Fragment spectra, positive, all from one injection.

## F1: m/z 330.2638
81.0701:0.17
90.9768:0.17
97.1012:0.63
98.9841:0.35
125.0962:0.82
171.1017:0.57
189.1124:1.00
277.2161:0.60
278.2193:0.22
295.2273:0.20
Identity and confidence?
Ion C18H36NO4+, likely [M+NH4]+ of C18H32O4; structure open. Confidence 0.96. RT 4.6 min.
Annotated peaks: 295.2273: C18H31O3+; 277.2161: C18H29O2+; 189.1124: C9H17O4+; 171.1017: C9H15O3+; 125.0962: C8H13O+; 97.1012: C7H13+; 81.0701: C6H9+

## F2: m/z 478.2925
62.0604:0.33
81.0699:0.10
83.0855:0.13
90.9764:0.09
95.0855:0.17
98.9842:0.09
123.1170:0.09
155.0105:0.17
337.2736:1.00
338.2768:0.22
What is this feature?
LPE 18:2, C23H44NO7P, [M+H]+; lysophosphatidylethanolamine by its class-specific fragments. Double-bond position and branching are not determined. RT 5.1 min.
Annotated peaks: 337.2736: C21H37O3+; 155.0105: C3H8O5P+; 123.1170: C9H15+; 98.9842: H4O4P+; 95.0855: C7H11+; 83.0855: C6H11+; 81.0699: C6H9+; 62.0604: C2H8NO+

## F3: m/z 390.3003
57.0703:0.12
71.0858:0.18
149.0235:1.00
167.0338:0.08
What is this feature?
Ion formula probably C24H40NO3+. Confidence 0.52. RT 4.1 min.
Annotated peaks: 149.0235: C8H5O3+; 71.0858: C5H11+; 57.0703: C4H9+

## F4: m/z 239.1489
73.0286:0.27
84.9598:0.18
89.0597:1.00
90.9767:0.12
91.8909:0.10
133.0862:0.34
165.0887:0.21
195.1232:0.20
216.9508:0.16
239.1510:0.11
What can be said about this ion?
Ion C10H23O6+, likely [M+H]+ of C10H22O6; structure open. Confidence 0.95. RT 3.1 min.
Chance of each structure for C10H22O6 [M+H]+: 0.44 pentaethylene glycol, OCCOCCOCCOCCOCCO; 0.56 not listed
Annotated peaks: 239.1510: C10H23O6+ (precursor); 195.1232: C8H19O5+; 133.0862: C6H13O3+; 89.0597: C4H9O2+; 73.0286: C3H5O2+

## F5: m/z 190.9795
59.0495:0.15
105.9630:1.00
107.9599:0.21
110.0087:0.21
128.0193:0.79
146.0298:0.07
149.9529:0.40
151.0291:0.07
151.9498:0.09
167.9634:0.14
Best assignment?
Unknown. RT 4.9 min.

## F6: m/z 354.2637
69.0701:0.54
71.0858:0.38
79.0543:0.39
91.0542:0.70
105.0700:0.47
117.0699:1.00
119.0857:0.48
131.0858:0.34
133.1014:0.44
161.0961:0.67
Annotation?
The ion is C20H36NO4+. Confidence 1.00. RT 5.1 min.
Chance of each structure for C20H32O4 [M+NH4]+: 0.06 Prostaglandin A1, CCCCCC(O)C=CC1C=CC(=O)C1CCCCCCC(=O)O; 0.94 not listed
Annotated peaks: 161.0961: C11H13O+; 133.1014: C10H13+; 131.0858: C10H11+; 119.0857: C9H11+; 117.0699: C9H9+; 105.0700: C8H9+; 91.0542: C7H7+; 79.0543: C6H7+; 71.0858: C5H11+; 69.0701: C5H9+

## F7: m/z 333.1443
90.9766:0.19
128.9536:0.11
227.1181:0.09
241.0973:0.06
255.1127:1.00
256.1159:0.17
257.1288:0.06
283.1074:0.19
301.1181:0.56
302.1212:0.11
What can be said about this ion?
Ion C17H21N2O5+, likely [M+H]+ of C17H20N2O5; structure open. Confidence 0.95. RT 3.2 min.
Annotated peaks: 301.1181: C16H17N2O4+; 283.1074: C16H15N2O3+; 257.1288: C15H17N2O2+; 255.1127: C15H15N2O2+; 241.0973: C14H13N2O2+; 227.1181: C14H15N2O+

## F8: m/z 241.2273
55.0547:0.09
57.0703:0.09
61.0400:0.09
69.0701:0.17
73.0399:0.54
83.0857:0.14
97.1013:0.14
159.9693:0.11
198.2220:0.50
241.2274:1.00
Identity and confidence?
Ion C14H29N2O+, likely [M+H]+ of C14H28N2O; structure open. Confidence 0.90. RT 4.5 min.
Chance of each structure for C14H28N2O [M+H]+: 0.08 5,5-dipentyl-1,3-diazinan-2-one, CCCCCC1(CCCCC)CNC(=O)NC1; 0.08 4-undecylimidazolidin-2-one, CCCCCCCCCCCC1CNC(=O)N1; 0.84 not listed
Annotated peaks: 241.2274: C14H29N2O+ (precursor); 198.2220: C13H28N+; 97.1013: C7H13+; 83.0857: C6H11+; 73.0399: C2H5N2O+; 69.0701: C5H9+; 57.0703: C4H9+; 55.0547: C4H7+

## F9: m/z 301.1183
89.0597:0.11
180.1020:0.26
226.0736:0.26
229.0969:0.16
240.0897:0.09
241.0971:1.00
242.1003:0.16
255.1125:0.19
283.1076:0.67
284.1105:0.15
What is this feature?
The ion is C16H17N2O4+. Confidence 1.00. RT 3.2 min.
Annotated peaks: 283.1076: C16H15N2O3+; 255.1125: C15H15N2O2+; 241.0971: C14H13N2O2+; 229.0969: C13H13N2O2+; 226.0736: C13H10N2O2+•; 180.1020: C10H14NO2+

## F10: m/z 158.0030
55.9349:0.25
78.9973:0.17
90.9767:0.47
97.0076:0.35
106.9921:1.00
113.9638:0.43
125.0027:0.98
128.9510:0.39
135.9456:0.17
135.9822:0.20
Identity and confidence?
Not annotated. RT 3.7 min.

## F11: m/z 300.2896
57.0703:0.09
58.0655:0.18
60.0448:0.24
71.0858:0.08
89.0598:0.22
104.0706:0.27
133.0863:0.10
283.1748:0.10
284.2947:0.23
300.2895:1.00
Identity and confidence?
The ion is C18H38NO2+. Confidence 1.00. RT 5.0 min.
Annotated peaks: 300.2895: C18H38NO2+ (precursor); 104.0706: C4H10NO2+; 71.0858: C5H11+; 60.0448: C2H6NO+; 58.0655: C3H8N+; 57.0703: C4H9+

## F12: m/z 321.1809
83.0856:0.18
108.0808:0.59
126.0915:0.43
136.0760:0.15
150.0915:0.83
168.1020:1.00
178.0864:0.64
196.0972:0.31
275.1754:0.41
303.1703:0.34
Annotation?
Ion C17H25N2O4+, likely [M+H]+ of C17H24N2O4; structure open. Confidence 0.92. RT 3.3 min.
Annotated peaks: 303.1703: C17H23N2O3+; 275.1754: C16H23N2O2+; 196.0972: C10H14NO3+; 178.0864: C10H12NO2+; 168.1020: C9H14NO2+; 150.0915: C9H12NO+; 136.0760: C8H10NO+; 126.0915: C7H12NO+; 108.0808: C7H10N+; 83.0856: C6H11+

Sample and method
Source given for the study: Homo sapiens
Acquired on: Q Exactive
Study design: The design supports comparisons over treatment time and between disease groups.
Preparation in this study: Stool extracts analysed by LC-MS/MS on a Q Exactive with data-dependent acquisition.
Sample metadata: clinical group: inflammatory bowel disease; time: week 2
Data set: Untargeted Metabolomics Samples UCSD
Keywords: untargeted metabolomics, LCMS
MassIVE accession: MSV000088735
